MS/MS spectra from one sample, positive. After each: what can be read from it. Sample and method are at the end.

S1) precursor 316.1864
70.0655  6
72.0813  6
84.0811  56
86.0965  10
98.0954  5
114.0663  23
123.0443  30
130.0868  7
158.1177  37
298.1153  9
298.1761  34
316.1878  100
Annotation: C14H26N3O5+; most likely C14H25N3O5 as [M+H]+. No structure assigned. (p = 0.71). Retention time: 2.4 min.
Annotated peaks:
  70.0655 C4H8N+
  72.0813 C4H10N+
  84.0811 C5H10N+
  86.0965 C5H12N+
  114.0663 C4H8N3O+
  123.0443 C7H7O2+
  130.0868 C6H12NO2+
  158.1177 C8H16NO2+
  298.1761 C14H24N3O4+ loss of H2O
  316.1878 C14H26N3O5+ (precursor)
Possible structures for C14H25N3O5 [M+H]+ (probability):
  CC(NC(CCCCN)C(=O)O)C(=O)N1CCCC1C(=O)O (0.21)
  something else (0.79)

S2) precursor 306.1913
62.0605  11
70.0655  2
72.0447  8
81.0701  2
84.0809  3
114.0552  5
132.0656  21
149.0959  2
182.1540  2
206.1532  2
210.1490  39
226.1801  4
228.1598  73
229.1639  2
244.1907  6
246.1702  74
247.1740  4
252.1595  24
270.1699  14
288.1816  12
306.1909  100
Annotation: C14H28NO6+; most likely C14H27NO6 as [M+H]+. No structure assigned. (p = 0.99). Retention time: 2.3 min.
Annotated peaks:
  62.0605 C2H8NO+
  72.0447 C3H6NO+
  114.0552 C5H8NO2+
  132.0656 C5H10NO3+
  210.1490 C12H20NO2+ loss of C2H8O4
  226.1801 C13H24NO2+ loss of CH4O4
  228.1598 C12H22NO3+ loss of C2H6O3
  244.1907 C13H26NO3+ loss of CH2O3
  246.1702 C12H24NO4+ loss of C2H4O2
  252.1595 C14H22NO3+ loss of 3 H2O
  270.1699 C14H24NO4+ loss of 2 H2O
  288.1816 C14H26NO5+ loss of H2O
  306.1909 C14H28NO6+ (precursor)

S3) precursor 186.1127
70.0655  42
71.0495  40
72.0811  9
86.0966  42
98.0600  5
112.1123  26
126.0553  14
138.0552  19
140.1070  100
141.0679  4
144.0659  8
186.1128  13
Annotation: The ion is C9H16NO3+. (p = 0.98). Retention time: 2.2 min.
Annotated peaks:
  70.0655 C4H8N+
  71.0495 C4H7O+
  72.0811 C4H10N+
  86.0966 C5H12N+
  98.0600 C5H8NO+ loss of C4H8O2
  112.1123 C7H14N+ loss of C2H2O3
  126.0553 C6H8NO2+ loss of C3H8O
  138.0552 C7H8NO2+ loss of C2H8O
  140.1070 C8H14NO+ loss of CH2O2
  144.0659 C6H10NO3+ loss of C3H6
  186.1128 C9H16NO3+ (precursor)

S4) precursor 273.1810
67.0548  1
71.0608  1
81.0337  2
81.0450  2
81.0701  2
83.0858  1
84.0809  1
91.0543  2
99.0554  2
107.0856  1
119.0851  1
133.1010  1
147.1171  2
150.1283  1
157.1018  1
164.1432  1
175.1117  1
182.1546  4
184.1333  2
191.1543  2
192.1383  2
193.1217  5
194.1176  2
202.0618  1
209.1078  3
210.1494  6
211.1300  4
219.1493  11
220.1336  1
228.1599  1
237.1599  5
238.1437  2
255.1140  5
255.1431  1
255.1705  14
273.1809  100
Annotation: C13H25N2O4+; most likely C13H24N2O4 as [M+H]+. No structure assigned. (p = 0.88). Retention time: 2.4 min.
Annotated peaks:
  67.0548 C5H7+
  71.0608 C3H7N2+
  81.0337 C5H5O+
  81.0450 C4H5N2+
  81.0701 C6H9+
  83.0858 C6H11+
  84.0809 C5H10N+
  91.0543 C7H7+
  99.0554 C4H7N2O+
  107.0856 C8H11+
  119.0851 C9H11+
  133.1010 C10H13+
  147.1171 C11H15+
  150.1283 C10H16N+
  157.1018 C12H13+
  164.1432 C11H18N+
  175.1117 C12H15O+ loss of CH10N2O3
  182.1546 C11H20NO+ loss of C2H5NO3
  184.1333 C10H18NO2+ loss of C3H7NO2
  191.1543 C12H19N2+ loss of CH6O4
  192.1383 C12H18NO+ loss of CH7NO3
  193.1217 C12H17O2+ loss of CH8N2O2
  194.1176 C11H16NO2+ loss of C2H9NO2
  210.1494 C12H20NO2+ loss of CH5NO2
  219.1493 C13H19N2O+ loss of 3 H2O
  220.1336 C13H18NO2+ loss of 2 H2O + NH3
  228.1599 C12H22NO3+ loss of CH3NO
  237.1599 C13H21N2O2+ loss of 2 H2O
  238.1437 C13H20NO3+ loss of H2O + NH3
  255.1705 C13H23N2O3+ loss of H2O
  273.1809 C13H25N2O4+ (precursor)

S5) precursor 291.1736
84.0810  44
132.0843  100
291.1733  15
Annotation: C13H27N2O3S+; most likely C13H26N2O3S as [M+H]+. No structure assigned. Likely class: Carboxylic acids and derivatives. (p = 1.00). Retention time: 2.2 min.
Annotated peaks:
  84.0810 C5H10N+
  132.0843 C6H14NS+
  291.1733 C13H27N2O3S+ (precursor)

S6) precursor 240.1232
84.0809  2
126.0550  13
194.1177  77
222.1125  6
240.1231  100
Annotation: C12H18NO4+; most likely C12H17NO4 as [M+H]+. No structure assigned. (p = 0.99). Retention time: 2.3 min.
Annotated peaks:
  126.0550 C6H8NO2+
  194.1177 C11H16NO2+ loss of CH2O2
  222.1125 C12H16NO3+ loss of H2O
  240.1231 C12H18NO4+ (precursor)

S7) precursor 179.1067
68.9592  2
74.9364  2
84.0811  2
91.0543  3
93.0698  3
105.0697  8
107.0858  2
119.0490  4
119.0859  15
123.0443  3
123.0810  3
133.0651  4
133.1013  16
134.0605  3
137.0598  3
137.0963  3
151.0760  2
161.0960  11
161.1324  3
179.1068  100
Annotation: Level 4: C11H15O2+. Retention time: 2.4 min.
Annotated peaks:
  91.0543 C7H7+ loss of C4H8O2
  93.0698 C7H9+ loss of C4H6O2
  105.0697 C8H9+ loss of C3H6O2
  107.0858 C8H11+ loss of C3H4O2
  119.0490 C8H7O+ loss of C3H8O
  119.0859 C9H11+ loss of C2H4O2
  123.0443 C7H7O2+ loss of C4H8
  123.0810 C8H11O+ loss of C3H4O
  133.0651 C9H9O+ loss of C2H6O
  133.1013 C10H13+ loss of CH2O2
  137.0598 C8H9O2+ loss of C3H6
  137.0963 C9H13O+ loss of C2H2O
  151.0760 C9H11O2+ loss of C2H4
  161.0960 C11H13O+ loss of H2O
  179.1068 C11H15O2+ (precursor)

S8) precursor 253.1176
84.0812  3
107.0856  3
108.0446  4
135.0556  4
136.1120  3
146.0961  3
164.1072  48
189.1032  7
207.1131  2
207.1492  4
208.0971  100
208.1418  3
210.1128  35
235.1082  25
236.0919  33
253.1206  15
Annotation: C12H17N2O4+; most likely C12H16N2O4 as [M+H]+. No structure assigned. (p = 0.88). Retention time: 2.4 min.
Annotated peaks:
  164.1072 C10H14NO+ loss of C2H3NO3
  189.1032 C11H13N2O+ loss of CH2O2 + H2O
  208.0971 C11H14NO3+ loss of CH3NO
  210.1128 C11H16NO3+ loss of HNCO
  235.1082 C12H15N2O3+ loss of H2O
  236.0919 C12H14NO4+ loss of NH3
  253.1206 C12H17N2O4+ (precursor)

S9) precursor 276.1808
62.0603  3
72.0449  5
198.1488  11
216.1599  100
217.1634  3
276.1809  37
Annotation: C13H26NO5+; most likely C13H25NO5 as [M+H]+. No structure assigned. (p = 0.96). Retention time: 2.2 min.
Annotated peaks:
  72.0449 C3H6NO+
  198.1488 C11H20NO2+ loss of C2H6O3
  216.1599 C11H22NO3+ loss of C2H4O2
  276.1809 C13H26NO5+ (precursor)

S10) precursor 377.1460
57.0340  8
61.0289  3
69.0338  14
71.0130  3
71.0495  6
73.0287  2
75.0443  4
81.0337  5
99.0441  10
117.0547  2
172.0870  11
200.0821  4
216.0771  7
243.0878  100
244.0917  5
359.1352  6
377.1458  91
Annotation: Putatively Riboflavin (C17H20N4O6, [M+H]+): Cc1cc2nc3c(O)nc(=O)nc-3n(CC(O)C(O)C(O)CO)c2cc1C. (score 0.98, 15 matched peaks). Retention time: 2.5 min.
Annotated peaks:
  57.0340 C3H5O+
  61.0289 C2H5O2+
  69.0338 C4H5O+
  71.0130 C3H3O2+
  71.0495 C4H7O+
  73.0287 C3H5O2+
  75.0443 C3H7O2+
  81.0337 C5H5O+
  99.0441 C5H7O2+
  117.0547 C5H9O3+
  172.0870 C10H10N3+
  200.0821 C11H10N3O+
  216.0771 C11H10N3O2+
  243.0878 C12H11N4O2+ (piece *n1c2nc(=O)nc(O)c-2nc2cc(C)c(C)cc21)
  359.1352 C17H19N4O5+ loss of H2O
  377.1458 C17H21N4O6+ (precursor)

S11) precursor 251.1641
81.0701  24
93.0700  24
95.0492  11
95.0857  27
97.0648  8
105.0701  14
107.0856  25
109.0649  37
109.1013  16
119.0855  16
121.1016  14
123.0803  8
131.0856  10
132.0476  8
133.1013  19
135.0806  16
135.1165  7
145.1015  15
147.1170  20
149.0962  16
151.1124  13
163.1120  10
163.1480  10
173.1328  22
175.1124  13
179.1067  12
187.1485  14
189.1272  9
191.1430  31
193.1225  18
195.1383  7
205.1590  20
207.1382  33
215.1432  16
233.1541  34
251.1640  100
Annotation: The ion is C15H23O3+. (p = 1.00). Retention time: 2.4 min.
Annotated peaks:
  81.0701 C6H9+
  93.0700 C7H9+
  95.0492 C6H7O+
  95.0857 C7H11+
  97.0648 C6H9O+
  105.0701 C8H9+
  107.0856 C8H11+
  109.0649 C7H9O+
  109.1013 C8H13+
  119.0855 C9H11+
  121.1016 C9H13+
  123.0803 C8H11O+
  131.0856 C10H11+
  133.1013 C10H13+
  135.0806 C9H11O+
  135.1165 C10H15+
  145.1015 C11H13+
  147.1170 C11H15+
  149.0962 C10H13O+
  151.1124 C10H15O+
  163.1120 C11H15O+ loss of C4H8O2
  163.1480 C12H19+ loss of C3H4O3
  173.1328 C13H17+ loss of C2H6O3
  175.1124 C12H15O+ loss of C3H8O2
  179.1067 C11H15O2+ loss of C4H8O
  187.1485 C14H19+ loss of CH2O2 + H2O
  189.1272 C13H17O+ loss of C2H6O2
  191.1430 C13H19O+ loss of C2H4O2
  193.1225 C12H17O2+ loss of C3H6O
  195.1383 C12H19O2+ loss of C3H4O
  205.1590 C14H21O+ loss of CH2O2
  207.1382 C13H19O2+ loss of C2H4O
  215.1432 C15H19O+ loss of 2 H2O
  233.1541 C15H21O2+ loss of H2O
  251.1640 C15H23O3+ (precursor)

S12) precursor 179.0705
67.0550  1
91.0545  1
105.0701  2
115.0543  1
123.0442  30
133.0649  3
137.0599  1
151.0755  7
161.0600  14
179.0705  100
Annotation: C10H11O3+; most likely C10H10O3 as [M+H]+. No structure assigned. (p = 0.94). Retention time: 2.2 min.
Annotated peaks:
  105.0701 C8H9+ loss of C2H2O3
  123.0442 C7H7O2+ loss of C3H4O
  133.0649 C9H9O+ loss of CH2O2
  151.0755 C9H11O2+ loss of CO
  161.0600 C10H9O2+ loss of H2O
  179.0705 C10H11O3+ (precursor)
Possible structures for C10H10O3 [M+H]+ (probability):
  5,6-dihydroxy-2-methyl-2,3-dihydroinden-1-one, CC1Cc2cc(O)c(O)cc2C1=O (0.18)
  3-(3,4-dihydroxyphenyl)-2-methylprop-2-enal, CC(C=O)=Cc1ccc(O)c(O)c1 (0.04)
  6,7-dihydroxy-3,4-dihydro-2H-naphthalen-1-one, O=C1CCCc2cc(O)c(O)cc21 (0.03)
  something else (0.75)

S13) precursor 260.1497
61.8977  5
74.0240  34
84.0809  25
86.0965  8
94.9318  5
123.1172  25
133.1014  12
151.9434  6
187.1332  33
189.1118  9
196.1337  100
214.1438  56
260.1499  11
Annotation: C12H22NO5+; most likely C12H21NO5 as [M+H]+. No structure assigned. (p = 0.97). Retention time: 2.2 min.
Annotated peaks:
  74.0240 C2H4NO2+
  84.0809 C5H10N+
  86.0965 C5H12N+
  123.1172 C9H15+
  133.1014 C10H13+
  187.1332 C10H19O3+ loss of C2H3NO2
  189.1118 C9H17O4+ loss of C3H5NO
  196.1337 C11H18NO2+ loss of CH2O2 + H2O
  214.1438 C11H20NO3+ loss of CH2O2
  260.1499 C12H22NO5+ (precursor)

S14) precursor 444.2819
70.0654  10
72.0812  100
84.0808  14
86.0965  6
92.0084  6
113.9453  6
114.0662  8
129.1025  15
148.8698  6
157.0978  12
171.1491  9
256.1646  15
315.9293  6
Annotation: C20H38N5O6+; most likely C20H37N5O6 as [M+H]+. No structure assigned. (p = 0.95). Retention time: 2.2 min.
Annotated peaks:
  70.0654 C4H8N+
  72.0812 C4H10N+
  84.0808 C5H10N+
  86.0965 C5H12N+
  114.0662 C4H8N3O+
  129.1025 C6H13N2O+
  157.0978 C7H13N2O2+
  171.1491 C9H19N2O+
Possible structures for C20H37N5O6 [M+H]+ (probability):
  CC(NC(=O)C(NC(=O)C(NC(=O)C(NC(=O)CN)C(C)C)C(C)C)C(C)C)C(=O)O (in silico) (0.12)
  CC(NC(=O)C(NC(=O)C(NC(=O)CN)C(C)C)C(C)C)C(=O)NC(C(=O)O)C(C)C (in silico) (0.03)
  something else (0.85)

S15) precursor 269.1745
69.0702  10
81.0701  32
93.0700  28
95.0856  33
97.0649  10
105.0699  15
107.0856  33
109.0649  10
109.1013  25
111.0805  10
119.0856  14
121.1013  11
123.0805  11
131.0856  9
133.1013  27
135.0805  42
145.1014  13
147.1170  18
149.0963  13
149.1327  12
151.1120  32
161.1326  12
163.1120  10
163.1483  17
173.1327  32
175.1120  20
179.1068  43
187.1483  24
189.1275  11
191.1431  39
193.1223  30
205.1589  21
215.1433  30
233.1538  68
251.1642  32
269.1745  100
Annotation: C15H25O4+; most likely C15H24O4 as [M+H]+. No structure assigned. (p = 0.89). Retention time: 2.4 min.
Annotated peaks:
  69.0702 C5H9+
  81.0701 C6H9+
  93.0700 C7H9+
  95.0856 C7H11+
  97.0649 C6H9O+
  105.0699 C8H9+
  107.0856 C8H11+
  109.0649 C7H9O+
  109.1013 C8H13+
  111.0805 C7H11O+
  119.0856 C9H11+
  121.1013 C9H13+
  123.0805 C8H11O+
  131.0856 C10H11+
  133.1013 C10H13+
  135.0805 C9H11O+
  145.1014 C11H13+
  147.1170 C11H15+
  149.0963 C10H13O+
  149.1327 C11H17+
  151.1120 C10H15O+
  161.1326 C12H17+
  163.1120 C11H15O+
  163.1483 C12H19+
  173.1327 C13H17+ loss of C2H8O4
  175.1120 C12H15O+ loss of C3H10O3
  179.1068 C11H15O2+ loss of C4H10O2
  187.1483 C14H19+ loss of CH6O4
  189.1275 C13H17O+ loss of C2H8O3
  191.1431 C13H19O+ loss of C2H6O3
  193.1223 C12H17O2+ loss of C3H8O2
  205.1589 C14H21O+ loss of CH2O2 + H2O
  215.1433 C15H19O+ loss of 3 H2O
  233.1538 C15H21O2+ loss of 2 H2O
  251.1642 C15H23O3+ loss of H2O
  269.1745 C15H25O4+ (precursor)
Possible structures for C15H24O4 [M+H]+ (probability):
  Deoxydihydro-artemisinin, CC1CCC2C(C)C(O)OC3OC4(C)CCC1C32O4 (0.10)
  CC1CCC2C(C)COC3OC4(C)CCC1C32OO4 (0.03)
  something else (0.87)

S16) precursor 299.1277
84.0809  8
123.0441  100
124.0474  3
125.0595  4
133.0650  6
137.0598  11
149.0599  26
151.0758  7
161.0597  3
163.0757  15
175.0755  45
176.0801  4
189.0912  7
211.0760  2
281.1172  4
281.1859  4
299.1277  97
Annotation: The ion is C18H19O4+. (p = 1.00). Retention time: 2.5 min.
Annotated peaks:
  123.0441 C7H7O2+
  133.0650 C9H9O+
  137.0598 C8H9O2+
  149.0599 C9H9O2+
  151.0758 C9H11O2+
  163.0757 C10H11O2+
  175.0755 C11H11O2+
  189.0912 C12H13O2+
  281.1172 C18H17O3+ loss of H2O
  299.1277 C18H19O4+ (precursor)

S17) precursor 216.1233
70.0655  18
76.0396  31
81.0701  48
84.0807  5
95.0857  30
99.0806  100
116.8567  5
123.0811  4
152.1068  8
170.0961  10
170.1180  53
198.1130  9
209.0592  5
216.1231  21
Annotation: C10H18NO4+; most likely C10H17NO4 as [M+H]+. No structure assigned. (p = 0.93). Retention time: 2.5 min.
Annotated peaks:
  70.0655 C4H8N+
  76.0396 C2H6NO2+
  81.0701 C6H9+
  84.0807 C5H10N+
  95.0857 C7H11+
  99.0806 C6H11O+
  123.0811 C8H11O+ loss of C2H7NO3
  152.1068 C9H14NO+ loss of CH2O2 + H2O
  170.1180 C9H16NO2+ loss of CH2O2
  198.1130 C10H16NO3+ loss of H2O
  216.1231 C10H18NO4+ (precursor)
Possible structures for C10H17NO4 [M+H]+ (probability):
  CC1CCCC(CC(=O)NCC(=O)O)O1 (in silico) (0.15)
  something else (0.85)

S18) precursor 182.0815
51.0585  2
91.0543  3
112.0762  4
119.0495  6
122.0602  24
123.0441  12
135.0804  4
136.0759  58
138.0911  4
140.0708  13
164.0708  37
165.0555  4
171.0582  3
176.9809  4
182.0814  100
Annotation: C9H12NO3+; most likely C9H11NO3 as [M+H]+. No structure assigned. (p = 0.92). Retention time: 2.3 min.
Annotated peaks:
  91.0543 C7H7+ loss of C2H5NO3
  112.0762 C6H10NO+ loss of C3H2O2
  119.0495 C8H7O+ loss of CH5NO2
  122.0602 C7H8NO+ loss of C2H4O2
  123.0441 C7H7O2+ loss of C2H5NO
  136.0759 C8H10NO+ loss of CH2O2
  138.0911 C8H12NO+ loss of CO2
  140.0708 C7H10NO2+ loss of C2H2O
  164.0708 C9H10NO2+ loss of H2O
  165.0555 C9H9O3+ loss of NH3
  182.0814 C9H12NO3+ (precursor)

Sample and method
Source: Mus musculus
Mass spectrometer: Q Exactive
Preparation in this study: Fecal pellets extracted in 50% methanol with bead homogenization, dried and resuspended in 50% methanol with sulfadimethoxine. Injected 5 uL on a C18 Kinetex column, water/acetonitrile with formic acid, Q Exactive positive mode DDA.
Material: feces
Treatment: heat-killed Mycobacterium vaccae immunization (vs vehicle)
Social defeat: SHC
Time: day 62
Latitude and longitude as deposited: 40.10 N, 107.25 W
Strain: C57BL/6N
Setting: chronic disruption of rhythms
Method: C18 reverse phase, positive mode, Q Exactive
Title: ONR Primary - Stool
Keywords: GNPS, stool, sleep, metabolomics
